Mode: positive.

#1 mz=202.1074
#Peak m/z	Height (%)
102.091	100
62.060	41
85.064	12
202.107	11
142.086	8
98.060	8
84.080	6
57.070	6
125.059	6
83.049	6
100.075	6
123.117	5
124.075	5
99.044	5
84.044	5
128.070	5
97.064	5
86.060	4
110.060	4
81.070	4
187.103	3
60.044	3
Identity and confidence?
Composition C9H16NO4+; not identified further. RT = 58 s.
Assigned peaks: m/z 202.107 C9H16NO4+ (precursor); m/z 142.086 C7H12NO2+ loss of C2H4O2; m/z 128.070 C6H10NO2+ loss of C3H6O2; m/z 125.059 C7H9O2+ loss of C2H7NO2; m/z 124.075 C7H10NO+ loss of C2H6O3; m/z 110.060 C6H8NO+ loss of C3H8O3; m/z 102.091 C5H12NO+; m/z 100.075 C5H10NO+; m/z 99.044 C5H7O2+; m/z 98.060 C5H8NO+; m/z 97.064 C6H9O+; m/z 86.060 C4H8NO+; m/z 85.064 C5H9O+; m/z 84.080 C5H10N+; m/z 84.044 C4H6NO+; m/z 83.049 C5H7O+; m/z 62.060 C2H8NO+; m/z 57.070 C4H9+

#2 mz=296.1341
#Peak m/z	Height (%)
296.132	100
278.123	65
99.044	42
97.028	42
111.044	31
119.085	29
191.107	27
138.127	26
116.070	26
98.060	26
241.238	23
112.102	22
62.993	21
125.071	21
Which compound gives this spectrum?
Best ion formula, uncertain: C11H22NO8+. RT = 54 s.
Assigned peaks: m/z 296.132 C11H22NO8+ (precursor); m/z 278.123 C11H20NO7+ loss of H2O; m/z 138.127 C9H16N+; m/z 119.085 C9H11+; m/z 116.070 C5H10NO2+; m/z 111.044 C6H7O2+; m/z 99.044 C5H7O2+; m/z 98.060 C5H8NO+; m/z 97.028 C5H5O2+

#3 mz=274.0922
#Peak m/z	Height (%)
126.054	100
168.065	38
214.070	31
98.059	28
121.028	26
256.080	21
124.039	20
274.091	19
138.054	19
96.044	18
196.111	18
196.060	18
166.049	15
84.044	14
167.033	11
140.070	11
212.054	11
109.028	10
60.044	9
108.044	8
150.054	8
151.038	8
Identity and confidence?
Composition C11H16NO7+; not identified further. RT = 47 s.
Assigned peaks: m/z 274.091 C11H16NO7+ (precursor); m/z 256.080 C11H14NO6+ loss of H2O; m/z 214.070 C9H12NO5+ loss of C2H4O2; m/z 212.054 C9H10NO5+ loss of C2H6O2; m/z 196.060 C9H10NO4+ loss of C2H6O3; m/z 168.065 C8H10NO3+; m/z 167.033 C8H7O4+; m/z 166.049 C8H8NO3+; m/z 151.038 C8H7O3+; m/z 150.054 C8H8NO2+; m/z 140.070 C7H10NO2+; m/z 138.054 C7H8NO2+; m/z 126.054 C6H8NO2+; m/z 124.039 C6H6NO2+; m/z 121.028 C7H5O2+; m/z 109.028 C6H5O2+; m/z 108.044 C6H6NO+; m/z 98.059 C5H8NO+; m/z 96.044 C5H6NO+; m/z 84.044 C4H6NO+; m/z 60.044 C2H6NO+

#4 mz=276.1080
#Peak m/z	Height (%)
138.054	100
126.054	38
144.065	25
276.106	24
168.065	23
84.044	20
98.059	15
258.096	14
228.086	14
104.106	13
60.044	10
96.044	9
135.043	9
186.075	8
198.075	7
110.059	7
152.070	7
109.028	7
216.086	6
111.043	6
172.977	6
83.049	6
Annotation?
Composition C11H18NO7+; not identified further. Class: Organooxygen compounds. RT = 45 s.
Assigned peaks: m/z 276.106 C11H18NO7+ (precursor); m/z 258.096 C11H16NO6+ loss of H2O; m/z 228.086 C10H14NO5+ loss of CH4O2; m/z 216.086 C9H14NO5+ loss of C2H4O2; m/z 198.075 C9H12NO4+ loss of C2H6O3; m/z 186.075 C8H12NO4+ loss of C3H6O3; m/z 168.065 C8H10NO3+; m/z 152.070 C8H10NO2+; m/z 144.065 C6H10NO3+; m/z 138.054 C7H8NO2+; m/z 135.043 C8H7O2+; m/z 126.054 C6H8NO2+; m/z 111.043 C6H7O2+; m/z 110.059 C6H8NO+; m/z 109.028 C6H5O2+; m/z 104.106 C5H14NO+; m/z 98.059 C5H8NO+; m/z 96.044 C5H6NO+; m/z 84.044 C4H6NO+; m/z 83.049 C5H7O+; m/z 60.044 C2H6NO+

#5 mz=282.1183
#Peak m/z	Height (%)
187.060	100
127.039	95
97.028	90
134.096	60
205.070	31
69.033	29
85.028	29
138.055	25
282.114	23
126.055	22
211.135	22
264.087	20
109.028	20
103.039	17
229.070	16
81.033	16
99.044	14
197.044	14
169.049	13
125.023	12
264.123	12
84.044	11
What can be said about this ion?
Composition C10H20NO8+; not identified further. RT = 48 s.
Assigned peaks: m/z 229.070 C10H13O6+ loss of 2 H2O + NH3; m/z 205.070 C8H13O6+ loss of C2H7NO2; m/z 197.044 C9H9O5+ loss of CH11NO3; m/z 187.060 C8H11O5+ loss of C2H9NO3; m/z 169.049 C8H9O4+; m/z 127.039 C6H7O3+; m/z 125.023 C6H5O3+; m/z 109.028 C6H5O2+; m/z 103.039 C4H7O3+; m/z 99.044 C5H7O2+; m/z 97.028 C5H5O2+; m/z 85.028 C4H5O2+; m/z 81.033 C5H5O+; m/z 69.033 C4H5O+

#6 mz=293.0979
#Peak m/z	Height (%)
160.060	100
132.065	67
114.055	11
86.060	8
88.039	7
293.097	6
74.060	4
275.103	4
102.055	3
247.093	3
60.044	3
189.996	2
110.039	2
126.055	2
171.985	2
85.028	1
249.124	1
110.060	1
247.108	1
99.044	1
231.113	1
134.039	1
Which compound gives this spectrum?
Neutral formula C10H16N2O8 ([M+H]+); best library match EDTA, SMILES O=C(O)CN(CCN(CC(=O)O)CC(=O)O)CC(=O)O. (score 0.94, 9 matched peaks). RT = 48 s.
Assigned peaks: m/z 293.097 C10H17N2O8+ (precursor); m/z 247.093 C9H15N2O6+ loss of CH2O2; m/z 160.060 C6H10NO4+; m/z 132.065 C5H10NO3+; m/z 114.055 C5H8NO2+; m/z 102.055 C4H8NO2+; m/z 88.039 C3H6NO2+; m/z 86.060 C4H8NO+; m/z 74.060 C3H8NO+; m/z 60.044 C2H6NO+

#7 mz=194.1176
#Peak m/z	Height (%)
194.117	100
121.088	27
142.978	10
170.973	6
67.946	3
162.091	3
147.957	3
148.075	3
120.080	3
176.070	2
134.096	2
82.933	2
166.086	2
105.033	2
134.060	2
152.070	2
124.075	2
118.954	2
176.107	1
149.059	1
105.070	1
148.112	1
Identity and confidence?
Composition C11H16NO2+; not identified further. RT = 50 s.
Assigned peaks: m/z 194.117 C11H16NO2+ (precursor); m/z 176.107 C11H14NO+ loss of H2O; m/z 166.086 C9H12NO2+ loss of C2H4; m/z 162.091 C10H12NO+ loss of CH4O; m/z 152.070 C8H10NO2+ loss of C3H6; m/z 149.059 C9H9O2+ loss of C2H7N; m/z 148.112 C10H14N+ loss of CH2O2; m/z 148.075 C9H10NO+ loss of C2H6O; m/z 134.096 C9H12N+ loss of C2H4O2; m/z 134.060 C8H8NO+ loss of C3H8O; m/z 124.075 C7H10NO+ loss of C4H6O; m/z 121.088 C8H11N+•; m/z 120.080 C8H10N+ loss of C3H6O2; m/z 105.070 C8H9+ loss of C3H7NO2; m/z 105.033 C7H5O+ loss of C4H11NO

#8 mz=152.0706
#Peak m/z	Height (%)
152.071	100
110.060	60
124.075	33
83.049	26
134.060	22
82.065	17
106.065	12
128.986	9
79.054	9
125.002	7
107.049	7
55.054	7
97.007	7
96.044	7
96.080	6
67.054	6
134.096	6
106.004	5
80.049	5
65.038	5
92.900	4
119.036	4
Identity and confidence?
Composition C8H10NO2+; not identified further. RT = 55 s.
Assigned peaks: m/z 152.071 C8H10NO2+ (precursor); m/z 134.060 C8H8NO+ loss of H2O; m/z 124.075 C7H10NO+ loss of CO; m/z 110.060 C6H8NO+ loss of C2H2O; m/z 107.049 C7H7O+ loss of CH3NO; m/z 106.065 C7H8N+ loss of CH2O2; m/z 96.080 C6H10N+ loss of C2O2; m/z 96.044 C5H6NO+ loss of C3H4O; m/z 83.049 C5H7O+ loss of C3H3NO; m/z 82.065 C5H8N+ loss of C3H2O2; m/z 80.049 C5H6N+ loss of C3H4O2; m/z 79.054 C6H7+ loss of C2H3NO2; m/z 67.054 C5H7+ loss of C3H3NO2; m/z 65.038 C5H5+ loss of C3H5NO2; m/z 55.054 C4H7+ loss of C4H3NO2

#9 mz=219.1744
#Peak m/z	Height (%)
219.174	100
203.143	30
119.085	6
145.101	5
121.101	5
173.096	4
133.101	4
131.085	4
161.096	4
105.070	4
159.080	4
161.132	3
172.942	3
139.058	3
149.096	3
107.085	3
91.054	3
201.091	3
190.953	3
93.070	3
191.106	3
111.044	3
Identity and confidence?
Composition C15H23O+; not identified further. RT = 55 s.
Assigned peaks: m/z 219.174 C15H23O+ (precursor); m/z 203.143 C14H19O+ loss of CH4; m/z 161.132 C12H17+ loss of C3H6O; m/z 161.096 C11H13O+ loss of C4H10; m/z 149.096 C10H13O+ loss of C5H10; m/z 145.101 C11H13+ loss of C4H10O; m/z 133.101 C10H13+ loss of C5H10O; m/z 131.085 C10H11+ loss of C5H12O; m/z 121.101 C9H13+ loss of C6H10O; m/z 119.085 C9H11+; m/z 107.085 C8H11+; m/z 105.070 C8H9+; m/z 93.070 C7H9+; m/z 91.054 C7H7+

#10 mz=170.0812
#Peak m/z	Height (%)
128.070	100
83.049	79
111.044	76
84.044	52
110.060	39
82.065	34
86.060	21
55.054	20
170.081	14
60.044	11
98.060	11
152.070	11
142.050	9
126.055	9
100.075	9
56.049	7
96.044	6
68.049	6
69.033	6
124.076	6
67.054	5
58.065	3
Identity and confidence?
Composition C8H12NO3+; not identified further. RT = 45 s.
Assigned peaks: m/z 170.081 C8H12NO3+ (precursor); m/z 152.070 C8H10NO2+ loss of H2O; m/z 142.050 C6H8NO3+ loss of C2H4; m/z 128.070 C6H10NO2+ loss of C2H2O; m/z 126.055 C6H8NO2+ loss of C2H4O; m/z 124.076 C7H10NO+ loss of CH2O2; m/z 111.044 C6H7O2+ loss of C2H5NO; m/z 110.060 C6H8NO+ loss of C2H4O2; m/z 100.075 C5H10NO+ loss of C3H2O2; m/z 98.060 C5H8NO+ loss of C3H4O2; m/z 96.044 C5H6NO+ loss of C3H6O2; m/z 86.060 C4H8NO+ loss of C4H4O2; m/z 84.044 C4H6NO+ loss of C4H6O2; m/z 83.049 C5H7O+ loss of C3H5NO2; m/z 82.065 C5H8N+ loss of C3H4O3; m/z 69.033 C4H5O+; m/z 68.049 C4H6N+; m/z 67.054 C5H7+; m/z 60.044 C2H6NO+; m/z 56.049 C3H6N+; m/z 55.054 C4H7+

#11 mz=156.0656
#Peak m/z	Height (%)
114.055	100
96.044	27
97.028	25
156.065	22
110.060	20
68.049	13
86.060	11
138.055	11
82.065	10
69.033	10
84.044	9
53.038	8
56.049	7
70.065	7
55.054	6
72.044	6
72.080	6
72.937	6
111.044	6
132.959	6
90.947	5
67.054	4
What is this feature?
Composition C7H10NO3+; not identified further. RT = 56 s.
Assigned peaks: m/z 156.065 C7H10NO3+ (precursor); m/z 138.055 C7H8NO2+ loss of H2O; m/z 114.055 C5H8NO2+ loss of C2H2O; m/z 111.044 C6H7O2+ loss of CH3NO; m/z 110.060 C6H8NO+ loss of CH2O2; m/z 97.028 C5H5O2+ loss of C2H5NO; m/z 96.044 C5H6NO+ loss of C2H4O2; m/z 86.060 C4H8NO+ loss of C3H2O2; m/z 84.044 C4H6NO+ loss of C3H4O2; m/z 82.065 C5H8N+ loss of C2H2O3; m/z 72.080 C4H10N+ loss of C3O3; m/z 72.044 C3H6NO+ loss of C4H4O2; m/z 70.065 C4H8N+ loss of C3H2O3; m/z 69.033 C4H5O+ loss of C3H5NO2; m/z 68.049 C4H6N+ loss of C3H4O3; m/z 67.054 C5H7+ loss of C2H3NO3; m/z 56.049 C3H6N+; m/z 55.054 C4H7+; m/z 53.038 C4H5+

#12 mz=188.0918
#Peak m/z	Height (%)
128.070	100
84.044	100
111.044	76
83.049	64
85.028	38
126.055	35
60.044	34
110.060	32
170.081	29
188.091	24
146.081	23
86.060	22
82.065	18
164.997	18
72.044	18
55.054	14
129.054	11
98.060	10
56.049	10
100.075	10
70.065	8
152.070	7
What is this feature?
Composition C8H14NO4+; not identified further. RT = 52 s.
Assigned peaks: m/z 188.091 C8H14NO4+ (precursor); m/z 170.081 C8H12NO3+ loss of H2O; m/z 152.070 C8H10NO2+ loss of 2 H2O; m/z 146.081 C6H12NO3+ loss of C2H2O; m/z 129.054 C6H9O3+ loss of C2H5NO; m/z 128.070 C6H10NO2+ loss of C2H4O2; m/z 126.055 C6H8NO2+ loss of C2H6O2; m/z 111.044 C6H7O2+ loss of C2H7NO2; m/z 110.060 C6H8NO+ loss of C2H6O3; m/z 100.075 C5H10NO+ loss of C3H4O3; m/z 98.060 C5H8NO+ loss of C3H6O3; m/z 86.060 C4H8NO+; m/z 85.028 C4H5O2+; m/z 84.044 C4H6NO+; m/z 83.049 C5H7O+; m/z 82.065 C5H8N+; m/z 72.044 C3H6NO+; m/z 70.065 C4H8N+; m/z 60.044 C2H6NO+; m/z 56.049 C3H6N+; m/z 55.054 C4H7+

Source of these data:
Instrument: Orbitrap Fusion Lumos
Study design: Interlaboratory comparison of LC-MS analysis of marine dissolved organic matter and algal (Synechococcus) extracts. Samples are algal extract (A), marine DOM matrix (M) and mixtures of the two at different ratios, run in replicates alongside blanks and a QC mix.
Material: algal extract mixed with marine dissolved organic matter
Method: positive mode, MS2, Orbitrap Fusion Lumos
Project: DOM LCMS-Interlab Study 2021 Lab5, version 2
